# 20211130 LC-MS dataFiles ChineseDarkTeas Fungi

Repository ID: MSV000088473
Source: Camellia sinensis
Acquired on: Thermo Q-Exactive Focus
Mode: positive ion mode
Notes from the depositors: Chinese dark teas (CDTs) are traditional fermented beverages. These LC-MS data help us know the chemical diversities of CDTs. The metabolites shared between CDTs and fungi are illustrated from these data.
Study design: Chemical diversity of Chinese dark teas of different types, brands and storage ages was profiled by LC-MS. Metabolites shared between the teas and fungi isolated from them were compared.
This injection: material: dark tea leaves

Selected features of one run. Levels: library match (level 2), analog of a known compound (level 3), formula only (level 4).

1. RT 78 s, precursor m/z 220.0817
Major (over 15%): 60.045 [C2H6NO+], 76.039 [C2H6NO2+], 88.040 [C3H6NO2+], 97.029 [C5H5O2+], 202.071 [C8H12NO5+ (H2O lost)], 220.082 [C8H14NO6+ (precursor)]. Minor (up to 15%): 69.034, 70.029, 72.044, 78.997, 81.034, 84.045, 85.029, 97.008, 99.044, 108.044, 112.040 [C5H6NO2+], 126.056, 127.039 [C6H7O3+ (C2H7NO3 lost)], 130.008, 130.051, 138.056, 143.058, 145.050, 154.050 [C7H8NO3+ (CH6O3 lost)], 156.066 [C7H10NO3+ (CH2O2 + H2O lost)], 174.076 [C7H12NO4+ (CH2O2 lost)], 184.060.
Interpretation: The ion is C8H14NO6+. Class: Carboxylic acids and derivatives. Confidence 1.00.

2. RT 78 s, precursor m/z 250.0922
Major (over 15%): 84.044 [C4H6NO+], 97.029 [C5H5O2+], 130.050 [C5H8NO3+], 172.061 [C7H10NO4+ (C2H6O3 lost)], 232.082 [C9H14NO6+ (H2O lost)], 250.092 [C9H16NO7+ (precursor)]. Minor (up to 15%): 56.036, 60.045 [C2H6NO+], 69.034 [C4H5O+], 88.039 [C3H6NO2+], 106.050 [C3H8NO3+], 112.039 [C5H6NO2+], 113.039, 184.060, 202.071 [C8H12NO5+ (CH4O2 lost)], 214.071 [C9H12NO5+ (2 H2O lost)].
Interpretation: The ion is C9H16NO7+. Confidence 1.00.
Candidates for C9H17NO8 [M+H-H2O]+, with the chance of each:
  N-(1-Deoxy-1-fructosyl)serine, O=C(O)C(CO)NCC1(O)OC(CO)C(O)C1O 0.06
  O=C(O)C(CO)NCC(=O)C(O)C(O)C(O)CO 0.05
  O=C(O)C(CO)NCC1(O)OCC(O)C(O)C1O 0.05
  O=CC(NC(CO)C(=O)O)C(O)C(O)C(O)CO (in silico) 0.03
  none of these 0.81

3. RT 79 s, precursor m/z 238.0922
Major (over 15%): 76.039 [C2H6NO2+], 88.040 [C3H6NO2+], 97.029 [C5H5O2+], 202.071 [C8H12NO5+ (2 H2O lost)], 220.082 [C8H14NO6+ (H2O lost)]. Minor (up to 15%): 57.034, 60.045 [C2H6NO+], 68.050, 69.034 [C4H5O+], 84.045, 85.029, 96.118, 108.044, 112.039 [C5H6NO2+], 114.055, 127.039, 138.055, 154.050, 156.066, 174.075.
Interpretation: Ion C8H16NO7+, likely [M+H]+ of C8H15NO7; structure open. Class: Carboxylic acids and derivatives. Confidence 0.97.

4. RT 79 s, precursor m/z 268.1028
Major (over 15%): 84.045 [C4H6NO+], 106.050 [C3H8NO3+], 130.050 [C5H8NO3+], 232.082 [C9H14NO6+ (2 H2O lost)], 250.093 [C9H16NO7+ (H2O lost)]. Minor (up to 15%): 57.034, 60.045 [C2H6NO+], 69.034, 72.045 [C3H6NO+], 81.034, 85.028, 87.032, 88.039 [C3H6NO2+], 90.055 [C3H8NO2+], 97.029 [C5H5O2+], 102.055, 107.044, 112.039 [C5H6NO2+], 118.050 [C4H8NO3+], 126.055 [C6H8NO2+], 138.055, 140.004, 143.058, 172.061 [C7H10NO4+ (C2H8O4 lost)], 184.060, 202.071 [C8H12NO5+ (CH6O3 lost)], 268.102 [C9H18NO8+ (precursor)].
Interpretation: Ion C9H18NO8+, likely [M+H]+ of C9H17NO8; structure open. Confidence 0.97.
Candidates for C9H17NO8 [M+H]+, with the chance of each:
  N-(1-Deoxy-1-fructosyl)serine, O=C(O)C(CO)NCC1(O)OC(CO)C(O)C1O 0.11
  none of these 0.89

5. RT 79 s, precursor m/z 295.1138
Major (over 15%): 211.072 [C9H11N2O4+ (CH8O4 lost)], 259.093 [C10H15N2O6+ (2 H2O lost)], 277.104 [C10H17N2O7+ (H2O lost)]. Minor (up to 15%): 69.034 [C4H5O+], 70.029, 74.024, 81.034 [C5H5O+], 82.029 [C4H4NO+], 84.044, 85.029, 87.055 [C3H7N2O+], 95.049, 96.044, 97.029 [C5H5O2+], 108.044 [C6H6NO+], 112.039, 122.060 [C7H8NO+], 126.055, 133.061 [C4H9N2O3+], 134.059, 152.035, 154.050 [C7H8NO3+], 166.050, 194.045, 197.092, 200.056, 241.082, 295.113 [C10H19N2O8+ (precursor)].
Interpretation: Ion C10H19N2O8+, likely [M+H]+ of C10H18N2O8; structure open. Confidence 0.95.
Candidates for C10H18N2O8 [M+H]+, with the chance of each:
  NC(=O)CC(N)C(=O)OC(C=O)C(O)C(O)C(O)CO 0.10
  Fructose-asparagine, NC(=O)CC(NCC(=O)C(O)C(O)C(O)CO)C(=O)O 0.03
  none of these 0.87

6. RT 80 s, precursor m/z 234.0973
Major (over 15%): 56.050 [C3H6N+], 90.055 [C3H8NO2+], 97.028 [C5H5O2+], 102.055 [C4H8NO2+], 188.092 [C8H14NO4+ (CH2O2 lost)], 216.087 [C9H14NO5+ (H2O lost)], 234.098 [C9H16NO6+ (precursor)]. Minor (up to 15%): 55.018, 58.065, 59.037, 69.034 [C4H5O+], 73.029, 74.060 [C3H8NO+], 81.034, 85.029 [C4H5O2+], 86.060 [C4H8NO+], 87.032, 98.060, 112.040 [C5H6NO2+], 114.054, 122.061, 127.040, 132.065, 143.058, 152.069, 168.066, 170.081 [C8H12NO3+ (CH2O2 + H2O lost)], 206.103.
Interpretation: The ion is C9H16NO6+. Confidence 1.00.

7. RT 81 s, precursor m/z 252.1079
Major (over 15%): 216.087 [C9H14NO5+ (2 H2O lost)], 234.098 [C9H16NO6+ (H2O lost)]. Minor (up to 15%): 56.050, 58.066, 69.034, 73.029, 74.060 [C3H8NO+], 85.029 [C4H5O2+], 86.060 [C4H8NO+], 87.032, 90.055 [C3H8NO2+], 97.029 [C5H5O2+], 98.061 [C5H8NO+], 102.055 [C4H8NO2+], 112.040 [C5H6NO2+], 122.060, 126.055 [C6H8NO2+], 127.039 [C6H7O3+], 143.058, 168.067 [C8H10NO3+ (CH8O4 lost)], 170.082 [C8H12NO3+ (CH6O4 lost)], 188.092 [C8H14NO4+ (CH2O2 + H2O lost)], 206.104, 252.108 [C9H18NO7+ (precursor)].
Interpretation: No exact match. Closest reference: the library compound, O=CC(NCC(O)CO)C(O)C(O)C(O)CO ([M+H]+ 254.1234), shifted by -2.0157 (-H2). Ion C9H18NO7+, neutral C9H17NO7. The formula is firmer than the structure.

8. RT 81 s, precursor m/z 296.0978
Major (over 15%): 260.076, 278.087 [C10H16NO8+ (H2O lost)]. Minor (up to 15%): 69.034, 74.024, 82.949, 86.024, 87.032, 88.040, 97.029 [C5H5O2+], 100.040, 112.040, 134.045 [C4H8NO4+], 146.045 [C5H8NO4+], 154.050, 212.055, 274.099, 278.119, 296.097 [C10H18NO9+ (precursor)].
Interpretation: Ion C10H18NO9+, likely [M+H]+ of C10H17NO9; structure open. Confidence 0.96.

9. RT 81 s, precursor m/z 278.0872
Major (over 15%): 88.039 [C3H6NO2+], 112.040 [C5H6NO2+], 134.045 [C4H8NO4+], 212.055 [C9H10NO5+ (CH6O3 lost)], 260.077 [C10H14NO7+ (H2O lost)], 278.088 [C10H16NO8+ (precursor)]. Minor (up to 15%): 69.034 [C4H5O+], 74.024 [C2H4NO2+], 86.024 [C3H4NO2+], 87.032, 97.029 [C5H5O2+], 97.088, 146.046 [C5H8NO4+], 156.824, 166.050 [C8H8NO3+], 182.957, 261.999.
Interpretation: The ion is C10H16NO8+. Class: Carboxylic acids and derivatives. Confidence 1.00.

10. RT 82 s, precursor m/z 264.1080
Major (over 15%): 97.029 [C5H5O2+], 98.060 [C5H8NO+], 144.066 [C6H10NO3+], 186.077 [C8H12NO4+ (C2H6O3 lost)], 246.098 [C10H16NO6+ (H2O lost)], 264.108 [C10H18NO7+ (precursor)]. Minor (up to 15%): 56.050 [C3H6N+], 70.065 [C4H8N+], 74.060 [C3H8NO+], 82.065, 84.045, 85.029 [C4H5O2+], 86.060 [C4H8NO+], 102.055 [C4H8NO2+], 110.060 [C6H8NO+], 112.039, 112.076, 116.071 [C5H10NO2+], 120.066 [C4H10NO3+], 127.039 [C6H7O3+], 140.071, 156.067, 198.077, 200.092 [C9H14NO4+ (CH2O2 + H2O lost)], 200.776, 216.087 [C9H14NO5+ (CH4O2 lost)], 218.102, 228.088 [C10H14NO5+ (2 H2O lost)].
Interpretation: The ion is C10H18NO7+. Confidence 0.98.

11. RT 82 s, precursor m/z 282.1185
Major (over 15%): 144.066 [C6H10NO3+], 246.097 [C10H16NO6+ (2 H2O lost)], 264.108 [C10H18NO7+ (H2O lost)]. Minor (up to 15%): 56.050 [C3H6N+], 58.066, 74.060 [C3H8NO+], 86.060 [C4H8NO+], 97.029 [C5H5O2+], 98.060 [C5H8NO+], 186.076 [C8H12NO4+ (C2H8O4 lost)], 216.087 [C9H14NO5+ (CH6O3 lost)], 282.119 [C10H20NO8+ (precursor)].
Interpretation: Ion C10H20NO8+, likely [M+H]+ of C10H19NO8; structure open. Confidence 0.96.
Candidates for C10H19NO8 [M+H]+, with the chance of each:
  CC(O)C(NC(C=O)C(O)C(O)C(O)CO)C(=O)O (in silico) 0.13
  CC(O)C(N)C(=O)OC(C=O)C(O)C(O)C(O)CO 0.04
  none of these 0.83

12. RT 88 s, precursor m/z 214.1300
Major (over 15%): 98.060 [C5H8NO+], 127.087 [C6H11N2O+ (C2H5N3O lost)], 155.082 [C7H11N2O2+ (CH5N3 lost)], 214.130 [C8H16N5O2+ (precursor)]. Minor (up to 15%): 60.056, 60.081, 65.968, 70.065 [C4H8N+], 71.049 [C4H7O+], 85.040 [C3H5N2O+], 95.049, 111.055, 113.035 [C4H5N2O2+], 141.000, 154.098, 158.027, 172.108, 197.104 [C8H13N4O2+ (NH3 lost)].
Interpretation: Ion C8H16N5O2+, likely [M+H]+ of C8H15N5O2; structure open. Class: Carboxylic acids and derivatives. Confidence 1.00.
Candidates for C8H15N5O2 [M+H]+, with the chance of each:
  2-[3-[(2S)-3,6-dioxopiperazin-2-yl]propyl]guanidine, NC(N)=NCCCC1NC(=O)CNC1=O 0.46
  none of these 0.54

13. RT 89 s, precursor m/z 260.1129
Major (over 15%): 70.065 [C4H8N+], 128.071 [C6H10NO2+], 242.103 [C11H16NO5+ (H2O lost)], 260.113 [C11H18NO6+ (precursor)]. Minor (up to 15%): 58.065 [C3H8N+], 68.049 [C4H6N+], 69.033 [C4H5O+], 84.081 [C5H10N+], 86.060 [C4H8NO+], 97.029 [C5H5O2+], 98.060 [C5H8NO+], 100.076 [C5H10NO+], 110.060 [C6H8NO+], 112.076 [C6H10NO+], 116.071 [C5H10NO2+], 154.050 [C7H8NO3+], 196.096, 214.107 [C10H16NO4+ (CH2O2 lost)], 232.117, 249.125.
Interpretation: The ion is C11H18NO6+. Confidence 1.00.

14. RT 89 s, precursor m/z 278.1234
Major (over 15%): 260.113 [C11H18NO6+ (H2O lost)], 278.125 [C11H20NO7+ (precursor)]. Minor (up to 15%): 70.065 [C4H8N+], 81.034, 84.081, 97.028, 99.044, 100.076 [C5H10NO+], 112.076, 116.071, 128.071 [C6H10NO2+], 214.107 [C10H16NO4+ (CH2O2 + H2O lost)], 231.994, 232.118 [C10H18NO5+ (CH2O2 lost)], 242.102 [C11H16NO5+ (2 H2O lost)].
Interpretation: Ion C11H20NO7+, likely [M+H]+ of C11H19NO7; structure open. Class: Carboxylic acids and derivatives. Confidence 0.98.
Candidates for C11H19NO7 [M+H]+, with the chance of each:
  N-(1-Deoxy-1-fructosyl)proline, O=C(O)C1CCCN1CC1(O)OC(CO)C(O)C1O 0.27
  O=C(O)C1CCCN1CC1(O)OCC(O)C(O)C1O 0.16
  O=C(OCC1OC(O)C(O)C(O)C1O)C1CCCN1 0.04
  O=CC(O)C(O)C(O)C(O)CN1CCCC1C(=O)O (in silico) 0.04
  none of these 0.49

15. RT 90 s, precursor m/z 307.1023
Major (over 15%): 69.034 [C4H5O+], 81.034 [C5H5O+], 85.029 [C4H5O2+], 97.029 [C5H5O2+], 127.039 [C6H7O3+], 145.050 [C6H9O4+], 307.102 [C12H19O9+ (precursor)]. Minor (up to 15%): 57.034 [C3H5O+], 61.029 [C2H5O2+], 71.102, 73.028 [C3H5O2+], 74.101, 83.049 [C5H7O+], 90.090, 109.028, 129.055 [C6H9O3+], 163.060 [C6H11O5+], 241.071 [C11H13O6+ (CH6O3 lost)], 253.071 [C12H13O6+ (3 H2O lost)], 271.082, 289.092.
Interpretation: The ion is C12H19O9+. Confidence 0.98.

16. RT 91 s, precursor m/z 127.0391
Major (over 15%): 53.039 [C4H5+ (C2H2O3 lost)], 69.034 [C4H5O+ (C2H2O2 lost)], 81.034 [C5H5O+ (CH2O2 lost)], 97.029 [C5H5O2+ (CH2O lost)], 109.029 [C6H5O2+ (H2O lost)], 127.039 [C6H7O3+ (precursor)]. Minor (up to 15%): 55.018 [C3H3O+ (C3H4O2 lost)], 56.965, 99.044 [C5H7O2+ (CO lost)], 106.875, 113.019.
Interpretation: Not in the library, but it fragments like Vanillin (COc1cc(C=O)ccc1O) offset by -26.0157 = -C2H2. Likely C6H6O3, observed as [M+H]+. The scaffold is a hypothesis. Possibly an in-source product of 15.

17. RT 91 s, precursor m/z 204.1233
Major (over 15%): 85.029 [C4H5O2+], 145.050 [C6H9O4+ (C3H9N lost)], 204.123 [C9H18NO4+ (precursor)]. Minor (up to 15%): 58.066, 60.081 [C3H10N+], 126.055, 144.066, 144.102.
Interpretation: The ion is C9H18NO4+. Confidence 1.00.

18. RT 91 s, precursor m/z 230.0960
Major (over 15%): 60.081 [C3H10N+ protonated trimethylamine], 69.058, 127.033 [C5H7N2S+], 186.106 [C8H16N3S+ (CO2 lost)], 230.096 [C9H16N3O2S+ (precursor)]. Minor (up to 15%): 54.011, 67.042, 68.050 [C4H6N+], 71.049, 83.061 [C4H7N2+], 86.006 [C3H4NS+], 94.052, 100.022 [C4H6NS+], 189.126.
Interpretation: [M]+, C9H16N3O2S, C[N+](C)(C)C(Cc1c[nH]c(=S)[nH]1)C(=O)O, Ergothioneine [level 2]

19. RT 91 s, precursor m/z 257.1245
Major (over 15%): 70.065 [C4H8N+], 100.051 [C3H6N3O+], 152.082 [C7H10N3O+], 257.125 [C10H17N4O4+ (precursor)]. Minor (up to 15%): 71.049 [C4H7O+], 72.056, 74.024 [C2H4NO2+], 88.076 [C4H10NO+], 112.076 [C6H10NO+], 116.071 [C5H10NO2+], 124.039, 124.087 [C6H10N3+], 125.043, 132.822, 133.076, 158.081 [C7H12NO3+ (C3H5N3O lost)], 175.081, 215.114 [C8H15N4O3+ (C2H2O lost)], 229.854, 239.053, 239.115 [C10H15N4O3+ (H2O lost)].
Interpretation: Ion C10H17N4O4+, likely [M+H]+ of C10H16N4O4; structure open. Class: Carboxylic acids and derivatives. Confidence 0.98.
Candidates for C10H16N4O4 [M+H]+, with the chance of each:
  CC(=O)NC(CCCNc1ncc(O)[nH]1)C(=O)O (in silico) 0.18
  CC(=O)NC(CCCN1CC(=O)NC1=N)C(=O)O (in silico) 0.03
  none of these 0.79

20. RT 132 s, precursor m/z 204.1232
Major (over 15%): 85.029 [C4H5O2+], 204.124 [C9H18NO4+ (precursor)]. Minor (up to 15%): 59.066, 60.081 [C3H10N+], 90.952, 145.050 [C6H9O4+ (C3H9N lost)], 146.970, 165.096.
Interpretation: The ion is C9H18NO4+. Class: Carboxylic acids and derivatives. Confidence 1.00.

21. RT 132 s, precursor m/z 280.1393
Major (over 15%): 72.081 [C4H10N+], 244.119 [C11H18NO5+ (2 H2O lost)], 262.129 [C11H20NO6+ (H2O lost)]. Minor (up to 15%): 60.086, 84.081 [C5H10N+], 96.044, 97.029, 109.991, 112.040, 118.087, 130.087, 182.116, 216.123 [C10H18NO4+ (CH2O2 + H2O lost)], 234.135, 280.139 [C11H22NO7+ (precursor)].
Interpretation: Ion C11H22NO7+, likely [M+H]+ of C11H21NO7; structure open. Class: Carboxylic acids and derivatives. Confidence 0.97.
Candidates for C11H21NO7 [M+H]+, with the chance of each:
  CC(C)C(NCC(=O)C(O)C(O)C(O)CO)C(=O)O 0.10
  N-(1-Deoxy-1-fructosyl)valine, CC(C)C(NCC1(O)OC(CO)C(O)C1O)C(=O)O 0.08
  N-(1-deoxy-fructopyranos-1-yl)-valine betaine, CC(C)C(NCC1(O)OCC(O)C(O)C1O)C(=O)O 0.08
  none of these 0.74

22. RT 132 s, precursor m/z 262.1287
Major (over 15%): 72.081 [C4H10N+], 84.081 [C5H10N+], 216.123 [C10H18NO4+ (CH2O2 lost)], 244.118 [C11H18NO5+ (H2O lost)], 262.129 [C11H20NO6+ (precursor)]. Minor (up to 15%): 55.055 [C4H7+], 69.034 [C4H5O+], 85.028 [C4H5O2+], 86.097 [C5H12N+], 87.032, 97.029 [C5H5O2+], 102.092 [C5H12NO+], 112.039 [C5H6NO2+], 114.091 [C6H12NO+], 118.086 [C5H12NO2+], 127.040 [C6H7O3+], 130.086 [C6H12NO2+], 198.112 [C10H16NO3+ (CH2O2 + H2O lost)], 200.840, 234.133 [C10H20NO5+ (CO lost)].
Interpretation: The ion is C11H20NO6+. Class: Carboxylic acids and derivatives. Confidence 1.00. Co-elutes with 21, which gives this ion as a fragment: possibly formed in the source.
